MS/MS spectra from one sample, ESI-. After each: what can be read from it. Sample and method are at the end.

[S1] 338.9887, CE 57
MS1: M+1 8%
	338.988 : 268 [precursor]
	241.011 : 93 [C6H10O8P- (loss of H3PO4)]
	191.047 : 27
	168.992 : 30
	158.925 : 33
	96.970 : 739 [H2O4P-]
	78.959 : 1000 [O3P-]
	51.959 : 30
Assignment: Ion C6H13O12P2-, likely [M-H]- of C6H14O12P2; structure open. tR 9.7 min.
Candidates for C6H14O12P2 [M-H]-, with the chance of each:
  Fosfructose, O=P(O)(O)OCC1OC(O)(COP(=O)(O)O)C(O)C1O (30%)
  1,6-di-O-phosphono-fructose, O=C(COP(=O)(O)O)C(O)C(O)C(O)COP(=O)(O)O (14%)
  Fructose 2,6-bisphosphate, O=P(O)(O)OCC1OC(CO)(OP(=O)(O)O)C(O)C1O (13%)
  something else (43%)

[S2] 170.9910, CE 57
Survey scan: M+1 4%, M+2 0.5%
	170.991 : 1000 [precursor]
	150.984 : 52 [C4HF2O4- (loss of HF)]
	127.001 : 761 [C3H2F3O2- (loss of CO2)]
	126.881 : 74
	106.995 : 661 [C3HF2O2- (loss of CHFO2)]
	63.005 : 497 [C2HF2-]
	62.989 : 479 [CFO2-]
Assignment: Composition C4H2F3O4-; not identified further. Class: Carboxylic acids and derivatives. tR 8.3 min.

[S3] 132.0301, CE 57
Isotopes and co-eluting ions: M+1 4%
	132.030 : 192 [precursor]
	125.860 : 138
	115.003 : 315 [C4H3O4- (loss of NH3)]
	88.040 : 1000 [C3H6NO2- (loss of CO2)]
	71.014 : 307 [C3H3O2- (loss of CH3NO2)]
	70.023 : 144
Assignment: [M-H]- of C4H7NO4: Aspartic acid, NC(CC(=O)O)C(=O)O. Class: Carboxylic acids and derivatives. tR 9.2 min.
Candidates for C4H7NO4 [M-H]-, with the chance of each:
  Aspartic acid, NC(CC(=O)O)C(=O)O (96%)
  something else (4%)

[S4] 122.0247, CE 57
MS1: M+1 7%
	122.025 : 913 [precursor]
	118.098 : 92
	94.030 : 1000 [C5H4NO- (loss of CO)]
	91.073 : 101
	66.035 : 165 [C4H4N- (loss of C2O2)]
Assignment: Ion C6H4NO2-, likely [M-H]- of C6H5NO2; structure open. tR 11.9 min.
Candidates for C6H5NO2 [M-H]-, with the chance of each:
  1H-pyrrole-2,5-dicarbaldehyde, O=Cc1ccc(C=O)[nH]1 (7%)
  3-Hydroxyisonicotinaldehyde, O=Cc1ccncc1O (6%)
  3-oxo-2H-pyridine-2-carbaldehyde, O=CC1N=CC=CC1=O (5%)
  something else (82%)

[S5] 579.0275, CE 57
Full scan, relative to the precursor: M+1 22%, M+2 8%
	579.027 : 223 [precursor]
	402.995 : 244 [C9H13N2O12P2-]
	323.028 : 129 [C9H12N2O9P-]
	272.958 : 23
	254.993 : 65
	158.925 : 224
	111.020 : 80 [C4H3N2O2-]
	96.970 : 86 [H2O4P-]
	78.959 : 1000 [O3P-]
Assignment: Neutral formula C15H22N2O18P2 ([M-H]-); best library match Uridine 5'-diphosphoglucuronic acid, SMILES O=C(O)C1OC(OP(=O)(O)OP(=O)(O)OCC2OC(n3ccc(=O)[nH]c3=O)C(O)C2O)C(O)C(O)C1O. No standard was run, so an isomer is possible. tR 10.3 min.

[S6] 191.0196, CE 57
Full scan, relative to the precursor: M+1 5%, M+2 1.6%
	191.019 : 217 [precursor]
	173.010 : 41 [C6H5O6- (loss of H2O)]
	146.939 : 69
	129.019 : 70 [C5H5O4- (loss of CH2O3)]
	111.009 : 1000 [C5H3O3- (loss of CH4O4)]
	102.949 : 182
	87.925 : 35
	87.009 : 441 [C3H3O3-]
	85.029 : 283 [C4H5O2-]
	57.035 : 61 [C3H5O-]
Assignment: Level 2: Citric acid | C6H8O7 | [M-H]- | O=C(O)CC(O)(CC(=O)O)C(=O)O. tR 8.6 min.

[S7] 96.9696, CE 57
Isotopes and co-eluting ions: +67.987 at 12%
	96.970 : 118 [precursor]
	78.959 : 1000 [O3P- (loss of H2O)]
Assignment: Composition H2O4P-; not identified further. May be an in-source fragment. tR 9.6 min.

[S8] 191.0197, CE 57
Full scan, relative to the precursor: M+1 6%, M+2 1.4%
	191.020 : 237 [precursor]
	146.938 : 77
	129.019 : 77 [C5H5O4- (loss of CH2O3)]
	111.009 : 1000 [C5H3O3- (loss of CH4O4)]
	102.949 : 264
	87.925 : 88
	87.009 : 477 [C3H3O3-]
	85.030 : 271 [C4H5O2-]
	78.959 : 33
	57.034 : 63 [C3H5O-]
Assignment: Level 2: Citric acid | C6H8O7 | [M-H]- | O=C(O)CC(O)(CC(=O)O)C(=O)O. Compound class: Organic acids and derivatives > Carboxylic acids and derivatives. tR 9.5 min.

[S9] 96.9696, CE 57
	96.970 : 121 [precursor]
	78.959 : 1000 [O3P- (loss of H2O)]
Assignment: Composition H2O4P-; not identified further. May be an in-source fragment. tR 8.8 min.

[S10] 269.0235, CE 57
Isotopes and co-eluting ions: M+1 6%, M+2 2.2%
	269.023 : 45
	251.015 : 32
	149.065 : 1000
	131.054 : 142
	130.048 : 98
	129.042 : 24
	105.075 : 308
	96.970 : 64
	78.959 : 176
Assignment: Unassigned. tR 8.8 min.

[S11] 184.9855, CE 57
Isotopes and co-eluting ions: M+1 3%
	184.986 : 95 [precursor]
	121.010 : 28
	96.970 : 689 [H2O4P- (loss of C3H4O3)]
	78.959 : 1000 [O3P-]
Assignment: Ion C3H6O7P-, likely [M-H]- of C3H7O7P; structure open. tR 8.7 min.
Candidates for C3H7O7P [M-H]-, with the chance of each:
  3-phosphoglyceric acid, O=C(O)C(O)COP(=O)(O)O (8%)
  2-phosphoglyceric acid, O=C(O)C(CO)OP(=O)(O)O (8%)
  something else (84%)

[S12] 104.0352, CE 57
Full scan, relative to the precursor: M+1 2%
	104.035 : 398 [precursor]
	86.017 : 83
	74.025 : 1000 [C2H4NO2- (loss of CH2O)]
	72.009 : 820 [C2H2NO2- (loss of CH4O)]
	54.069 : 97
Assignment: Ion C3H6NO3-, likely [M-H]- of C3H7NO3; structure open. Class: Carboxylic acids and derivatives. tR 8.6 min.
Candidates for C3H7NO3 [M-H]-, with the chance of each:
  SERINE, NC(CO)C(=O)O (21%)
  2,3-dihydroxypropanamide, NC(=O)C(O)CO (4%)
  something else (75%)

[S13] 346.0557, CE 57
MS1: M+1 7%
	346.056 : 295 [precursor]
	211.001 : 27
	134.047 : 102 [C5H4N5-]
	107.036 : 46 [C4H3N4-]
	96.970 : 138 [H2O4P-]
	78.959 : 1000 [O3P-]
Assignment: adenosine 5'-monophosphate, C10H14N5O7P, [M-H]-, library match (level 2). SMILES Nc1ncnc2c1ncn2C1OC(COP(=O)(O)O)C(O)C1O The spectrum does not separate it from 3'-AMP (Nc1ncnc2c1ncn2C1OC(CO)C(OP(=O)(O)O)C1O). Compound class: Nucleosides, nucleotides, and analogues > Purine nucleotides. tR 9.0 min.

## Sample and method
Mass spectrometer: Thermo Q Exactive HF hybrid Orbitrap
Run type: blank
Study: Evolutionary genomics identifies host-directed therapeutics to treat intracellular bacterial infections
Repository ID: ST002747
